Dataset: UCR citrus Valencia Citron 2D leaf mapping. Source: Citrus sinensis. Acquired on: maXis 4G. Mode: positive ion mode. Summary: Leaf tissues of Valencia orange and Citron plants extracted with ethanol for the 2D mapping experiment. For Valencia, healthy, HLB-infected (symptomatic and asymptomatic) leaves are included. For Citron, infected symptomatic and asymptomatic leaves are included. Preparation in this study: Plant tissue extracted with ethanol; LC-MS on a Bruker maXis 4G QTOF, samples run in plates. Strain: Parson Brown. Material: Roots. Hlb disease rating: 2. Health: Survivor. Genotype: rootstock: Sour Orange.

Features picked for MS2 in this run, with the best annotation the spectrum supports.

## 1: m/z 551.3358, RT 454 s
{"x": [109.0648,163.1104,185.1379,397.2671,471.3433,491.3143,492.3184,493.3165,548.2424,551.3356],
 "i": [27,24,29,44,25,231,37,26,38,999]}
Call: Composition C32H48NaO6+; not identified further. Estimated probability 0.94.
Assigned peaks: 109.0648 C7H9O+ | 551.3356 C32H48NaO6+ (precursor)

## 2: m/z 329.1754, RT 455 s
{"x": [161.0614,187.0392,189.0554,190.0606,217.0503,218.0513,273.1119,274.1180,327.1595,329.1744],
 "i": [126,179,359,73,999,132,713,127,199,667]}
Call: Likely formula C20H24O4 ([M+H]+, ion C20H25O4+). Estimated probability 0.97.
Assigned peaks: 187.0392 C11H7O3+ | 189.0554 C11H9O3+ | 217.0503 C12H9O4+ | 273.1119 C16H17O4+ (loss of C4H8) | 329.1744 C20H25O4+ (precursor)

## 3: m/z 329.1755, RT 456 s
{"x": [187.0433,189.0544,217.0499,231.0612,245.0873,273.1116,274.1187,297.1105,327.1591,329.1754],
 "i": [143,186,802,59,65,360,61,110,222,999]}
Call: Likely formula C20H24O4 ([M+H]+, ion C20H25O4+). Estimated probability 0.95.
Assigned peaks: 189.0544 C11H9O3+ | 217.0499 C12H9O4+ | 273.1116 C16H17O4+ (loss of C4H8) | 329.1754 C20H25O4+ (precursor)

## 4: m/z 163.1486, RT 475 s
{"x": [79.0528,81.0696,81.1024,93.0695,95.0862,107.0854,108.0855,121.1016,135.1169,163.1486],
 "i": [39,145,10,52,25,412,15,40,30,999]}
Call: Composition C12H19+; not identified further. Estimated probability 1.00.
Assigned peaks: 81.0696 C6H9+ (loss of C6H10) | 93.0695 C7H9+ (loss of C5H10) | 95.0862 C7H11+ (loss of C5H8) | 107.0854 C8H11+ (loss of C4H8) | 121.1016 C9H13+ (loss of C3H6) | 135.1169 C10H15+ (loss of C2H4) | 163.1486 C12H19+ (precursor)

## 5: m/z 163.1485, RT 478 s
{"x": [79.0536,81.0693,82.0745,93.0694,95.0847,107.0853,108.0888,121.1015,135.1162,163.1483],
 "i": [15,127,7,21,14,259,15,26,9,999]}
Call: Composition C12H19+; not identified further. Estimated probability 1.00.
Assigned peaks: 79.0536 C6H7+ (loss of C6H12) | 81.0693 C6H9+ (loss of C6H10) | 93.0694 C7H9+ (loss of C5H10) | 95.0847 C7H11+ (loss of C5H8) | 107.0853 C8H11+ (loss of C4H8) | 121.1015 C9H13+ (loss of C3H6) | 163.1483 C12H19+ (precursor)

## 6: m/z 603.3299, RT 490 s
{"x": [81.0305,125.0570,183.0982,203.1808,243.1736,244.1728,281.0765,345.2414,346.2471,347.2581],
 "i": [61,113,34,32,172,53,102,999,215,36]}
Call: No confident match or formula.

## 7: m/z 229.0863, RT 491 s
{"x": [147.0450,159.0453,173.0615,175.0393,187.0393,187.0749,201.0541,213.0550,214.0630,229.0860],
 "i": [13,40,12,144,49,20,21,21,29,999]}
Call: Composition C14H13O3+; not identified further. Estimated probability 1.00.
Assigned peaks: 175.0393 C10H7O3+ (loss of C4H6) | 187.0393 C11H7O3+ (loss of C3H6) | 187.0749 C12H11O2+ (loss of C2H2O) | 201.0541 C12H9O3+ (loss of C2H4) | 213.0550 C13H9O3+ (loss of CH4) | 214.0630 C13H10O3+• | 229.0860 C14H13O3+ (precursor)

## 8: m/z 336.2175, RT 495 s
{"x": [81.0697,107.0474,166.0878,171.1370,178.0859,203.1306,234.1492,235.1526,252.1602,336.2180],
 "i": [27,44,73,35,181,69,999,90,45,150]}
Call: Likely formula C19H29NO4 ([M+H]+, ion C19H30NO4+). Likely class: Phenol ethers. Estimated probability 0.92.
Assigned peaks: 178.0859 C10H12NO2+ | 234.1492 C14H20NO2+ | 252.1602 C14H22NO3+ (loss of C5H8O) | 336.2180 C19H30NO4+ (precursor)

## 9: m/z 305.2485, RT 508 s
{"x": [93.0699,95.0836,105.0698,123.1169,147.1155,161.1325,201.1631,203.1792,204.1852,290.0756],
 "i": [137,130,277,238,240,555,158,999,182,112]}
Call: Composition C20H33O2+; not identified further. Estimated probability 1.00.
Assigned peaks: 93.0699 C7H9+ | 105.0698 C8H9+ | 123.1169 C9H15+ | 161.1325 C12H17+ | 201.1631 C15H21+ | 203.1792 C15H23+

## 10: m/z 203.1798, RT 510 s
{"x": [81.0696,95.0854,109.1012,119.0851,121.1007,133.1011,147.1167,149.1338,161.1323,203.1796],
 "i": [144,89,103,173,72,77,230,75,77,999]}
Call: Composition C15H23+; not identified further. Estimated probability 1.00.
Assigned peaks: 81.0696 C6H9+ | 95.0854 C7H11+ | 109.1012 C8H13+ (loss of C7H10) | 119.0851 C9H11+ (loss of C6H12) | 121.1007 C9H13+ (loss of C6H10) | 133.1011 C10H13+ (loss of C5H10) | 147.1167 C11H15+ (loss of C4H8) | 161.1323 C12H17+ (loss of C3H6) | 203.1796 C15H23+ (precursor)

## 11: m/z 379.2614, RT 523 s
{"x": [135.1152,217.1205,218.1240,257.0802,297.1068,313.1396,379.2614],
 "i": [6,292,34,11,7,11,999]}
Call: Composition C24H36NaO2+; not identified further. Another ion of the same compound would help confirm this. Estimated probability 0.98.
Assigned peaks: 217.1205 C12H18NaO2+ | 379.2614 C24H36NaO2+ (precursor)

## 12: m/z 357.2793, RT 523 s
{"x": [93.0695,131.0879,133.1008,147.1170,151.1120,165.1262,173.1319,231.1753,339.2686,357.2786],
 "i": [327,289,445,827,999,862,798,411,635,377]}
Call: Composition C24H37O2+; not identified further. Estimated probability 1.00.
Assigned peaks: 93.0695 C7H9+ | 133.1008 C10H13+ | 147.1170 C11H15+ | 151.1120 C10H15O+ | 173.1319 C13H17+ | 339.2686 C24H35O+ (loss of H2O) | 357.2786 C24H37O2+ (precursor)

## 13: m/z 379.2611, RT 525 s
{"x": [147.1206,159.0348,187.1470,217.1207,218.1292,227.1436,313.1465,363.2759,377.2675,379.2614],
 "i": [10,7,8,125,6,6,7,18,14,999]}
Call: Composition C24H36NaO2+; not identified further. Another ion of the same compound would help confirm this. Estimated probability 0.98.
Assigned peaks: 217.1207 C12H18NaO2+ | 227.1436 C16H19O+ | 379.2614 C24H36NaO2+ (precursor)

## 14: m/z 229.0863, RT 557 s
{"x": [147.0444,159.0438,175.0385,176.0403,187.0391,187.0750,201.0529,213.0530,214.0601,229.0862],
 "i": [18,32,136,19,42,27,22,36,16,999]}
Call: Likely formula C14H12O3 ([M+H]+, ion C14H13O3+). Likely class: Coumarins and derivatives. Estimated probability 0.97.
Assigned peaks: 147.0444 C9H7O2+ (loss of C5H6O) | 159.0438 C10H7O2+ (loss of C4H6O) | 175.0385 C10H7O3+ (loss of C4H6) | 187.0391 C11H7O3+ (loss of C3H6) | 187.0750 C12H11O2+ (loss of C2H2O) | 229.0862 C14H13O3+ (precursor)
Candidates for C14H12O3 [M+H]+, with the chance of each: Seselin, CC1(C)C=Cc2c(ccc3ccc(=O)oc23)O1 (19%) | Xanthyletin, CC1(C)C=Cc2cc3ccc(=O)oc3cc2O1 (11%) | other (70%)

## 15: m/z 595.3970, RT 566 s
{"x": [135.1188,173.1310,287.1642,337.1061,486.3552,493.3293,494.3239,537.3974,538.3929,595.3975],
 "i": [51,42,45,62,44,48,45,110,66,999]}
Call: No confident match or formula.

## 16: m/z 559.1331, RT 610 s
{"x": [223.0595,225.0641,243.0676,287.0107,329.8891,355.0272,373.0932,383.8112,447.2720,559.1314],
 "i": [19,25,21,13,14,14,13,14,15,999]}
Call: No annotation.

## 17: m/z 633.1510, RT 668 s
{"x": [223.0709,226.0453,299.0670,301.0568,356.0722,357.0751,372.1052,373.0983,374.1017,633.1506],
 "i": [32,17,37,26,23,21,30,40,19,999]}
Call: No confident match or formula.

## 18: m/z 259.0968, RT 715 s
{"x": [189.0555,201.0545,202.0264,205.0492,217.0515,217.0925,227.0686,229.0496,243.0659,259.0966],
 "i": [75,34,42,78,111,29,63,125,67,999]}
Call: Composition C15H15O4+; not identified further. Estimated probability 1.00.
Assigned peaks: 189.0555 C11H9O3+ (loss of C4H6O) | 201.0545 C12H9O3+ (loss of C3H6O) | 202.0264 C11H6O4+• | 205.0492 C11H9O4+ (loss of C4H6) | 229.0496 C13H9O4+ (loss of C2H6) | 243.0659 C14H11O4+ (loss of CH4) | 259.0966 C15H15O4+ (precursor)

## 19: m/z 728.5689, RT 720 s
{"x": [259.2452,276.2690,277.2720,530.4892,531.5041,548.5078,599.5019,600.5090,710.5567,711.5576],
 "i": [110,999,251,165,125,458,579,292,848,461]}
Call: Lipid HexCer 35:2;O3 (C41H77NO9, [M+H]+); chains and positions are not fixed. Estimated probability 0.94.
Assigned peaks: 276.2690 C19H34N+ | 599.5019 C39H67O4+ | 600.5090 C39H68O4+• | 710.5567 C41H76NO8+ (loss of H2O)
